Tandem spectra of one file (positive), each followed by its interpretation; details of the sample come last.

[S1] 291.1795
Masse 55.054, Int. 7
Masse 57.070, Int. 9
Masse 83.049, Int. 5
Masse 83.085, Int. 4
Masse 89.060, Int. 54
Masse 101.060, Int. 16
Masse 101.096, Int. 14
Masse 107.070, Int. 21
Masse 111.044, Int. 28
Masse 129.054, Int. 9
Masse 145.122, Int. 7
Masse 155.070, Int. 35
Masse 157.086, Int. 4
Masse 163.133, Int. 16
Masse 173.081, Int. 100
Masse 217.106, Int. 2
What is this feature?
Likely formula C14H26O6 ([M+H]+, ion C14H27O6+). Confidence 0.99. RT = 479 s.
Structure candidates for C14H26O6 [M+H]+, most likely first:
- 6-[2-(2-butoxyethoxy)ethoxy]-6-oxohexanoic acid, CCCCOCCOCCOC(=O)CCCCC(=O)O (0.46)
- none of these (0.54)
Peak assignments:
- 55.054: C4H7+
- 57.070: C4H9+
- 83.049: C5H7O+
- 89.060: C4H9O2+
- 101.060: C5H9O2+
- 101.096: C6H13O+
- 107.070: C4H11O3+
- 111.044: C6H7O2+
- 129.054: C6H9O3+
- 145.122: C8H17O2+
- 155.070: C8H11O3+
- 157.086: C8H13O3+
- 163.133: C8H19O3+
- 173.081: C8H13O4+

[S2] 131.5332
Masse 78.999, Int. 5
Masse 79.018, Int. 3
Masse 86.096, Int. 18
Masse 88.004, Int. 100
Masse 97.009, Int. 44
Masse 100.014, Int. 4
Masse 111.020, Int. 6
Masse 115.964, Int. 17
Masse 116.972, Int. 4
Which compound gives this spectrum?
No confident match or formula. RT = 457 s

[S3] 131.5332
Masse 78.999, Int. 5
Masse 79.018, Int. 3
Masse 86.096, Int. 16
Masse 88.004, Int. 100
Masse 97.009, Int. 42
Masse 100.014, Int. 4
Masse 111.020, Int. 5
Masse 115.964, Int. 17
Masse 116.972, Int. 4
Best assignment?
Unknown. RT = 471 s

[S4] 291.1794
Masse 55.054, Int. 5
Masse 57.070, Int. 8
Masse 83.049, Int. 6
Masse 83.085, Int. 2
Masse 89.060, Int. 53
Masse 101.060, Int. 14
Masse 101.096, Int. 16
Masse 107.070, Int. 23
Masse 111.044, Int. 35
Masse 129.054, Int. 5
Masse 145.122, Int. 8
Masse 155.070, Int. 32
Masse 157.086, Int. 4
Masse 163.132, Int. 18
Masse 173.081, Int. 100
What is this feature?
Likely formula C14H26O6 ([M+H]+, ion C14H27O6+). Confidence 0.99. RT = 476 s.
Structure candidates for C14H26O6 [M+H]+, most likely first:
- 6-[2-(2-butoxyethoxy)ethoxy]-6-oxohexanoic acid, CCCCOCCOCCOC(=O)CCCCC(=O)O (0.46)
- none of these (0.54)
Peak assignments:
- 55.054: C4H7+
- 57.070: C4H9+
- 83.049: C5H7O+
- 89.060: C4H9O2+
- 101.060: C5H9O2+
- 101.096: C6H13O+
- 107.070: C4H11O3+
- 111.044: C6H7O2+
- 129.054: C6H9O3+
- 145.122: C8H17O2+
- 155.070: C8H11O3+
- 157.086: C8H13O3+
- 163.132: C8H19O3+
- 173.081: C8H13O4+

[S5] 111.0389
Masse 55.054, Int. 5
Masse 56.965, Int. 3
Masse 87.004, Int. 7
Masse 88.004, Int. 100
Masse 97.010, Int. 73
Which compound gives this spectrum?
No annotation. RT = 481 s

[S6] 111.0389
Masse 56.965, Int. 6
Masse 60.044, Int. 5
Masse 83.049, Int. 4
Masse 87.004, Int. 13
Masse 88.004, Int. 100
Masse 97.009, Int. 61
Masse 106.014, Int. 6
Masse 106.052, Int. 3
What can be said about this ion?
Not annotated. RT = 469 s

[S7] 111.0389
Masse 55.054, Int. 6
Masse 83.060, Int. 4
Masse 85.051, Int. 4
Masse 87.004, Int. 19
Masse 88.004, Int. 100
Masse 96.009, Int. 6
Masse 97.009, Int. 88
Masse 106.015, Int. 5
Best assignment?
No confident match or formula. RT = 472 s

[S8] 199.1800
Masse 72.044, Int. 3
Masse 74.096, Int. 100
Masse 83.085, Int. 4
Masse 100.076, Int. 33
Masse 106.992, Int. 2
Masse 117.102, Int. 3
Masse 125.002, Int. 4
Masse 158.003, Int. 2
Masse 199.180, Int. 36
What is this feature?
Likely formula C11H22N2O ([M+H]+, ion C11H23N2O+). Likely class: Organic carbonic acids and derivatives. Confidence 0.95. RT = 480 s.
Structure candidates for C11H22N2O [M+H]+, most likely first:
- 3-cyclohexyl-1,1-diethylurea, CCN(CC)C(=O)NC1CCCCC1 (0.20)
- none of these (0.80)
Peak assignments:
- 74.096: C4H12N+
- 100.076: C5H10NO+ loss of C6H13N
- 199.180: C11H23N2O+ (precursor)

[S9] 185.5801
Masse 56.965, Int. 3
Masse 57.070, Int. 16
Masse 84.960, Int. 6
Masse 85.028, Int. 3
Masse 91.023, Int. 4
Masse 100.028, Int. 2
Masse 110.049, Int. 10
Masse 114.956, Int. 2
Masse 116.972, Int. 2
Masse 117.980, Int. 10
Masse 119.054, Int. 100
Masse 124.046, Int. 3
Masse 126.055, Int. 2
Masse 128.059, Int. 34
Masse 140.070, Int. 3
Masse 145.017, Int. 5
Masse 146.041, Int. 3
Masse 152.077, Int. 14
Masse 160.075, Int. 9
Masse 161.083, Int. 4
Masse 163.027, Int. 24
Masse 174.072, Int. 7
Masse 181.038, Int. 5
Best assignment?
No annotation. RT = 475 s

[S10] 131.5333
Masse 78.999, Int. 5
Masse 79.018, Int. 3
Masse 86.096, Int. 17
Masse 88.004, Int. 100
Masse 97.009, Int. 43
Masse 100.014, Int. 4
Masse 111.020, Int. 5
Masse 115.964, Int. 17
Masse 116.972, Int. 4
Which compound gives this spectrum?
Unknown. RT = 464 s

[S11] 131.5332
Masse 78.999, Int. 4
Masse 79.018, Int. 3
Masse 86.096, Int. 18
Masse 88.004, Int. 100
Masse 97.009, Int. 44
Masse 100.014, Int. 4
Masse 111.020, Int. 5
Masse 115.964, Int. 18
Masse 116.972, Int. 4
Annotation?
Not annotated. RT = 461 s

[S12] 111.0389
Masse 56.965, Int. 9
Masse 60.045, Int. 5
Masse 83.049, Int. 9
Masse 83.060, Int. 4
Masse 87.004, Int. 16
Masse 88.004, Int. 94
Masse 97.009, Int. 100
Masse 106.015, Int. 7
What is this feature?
Not annotated. RT = 462 s

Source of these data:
Sample origin: Nicotiana benthamiana
Acquired on: Q Exactive
Preparation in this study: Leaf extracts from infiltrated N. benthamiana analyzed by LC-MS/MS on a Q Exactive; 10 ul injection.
Genotype: empty vector
Treatment: no labeled substrate
Material: leaf
Data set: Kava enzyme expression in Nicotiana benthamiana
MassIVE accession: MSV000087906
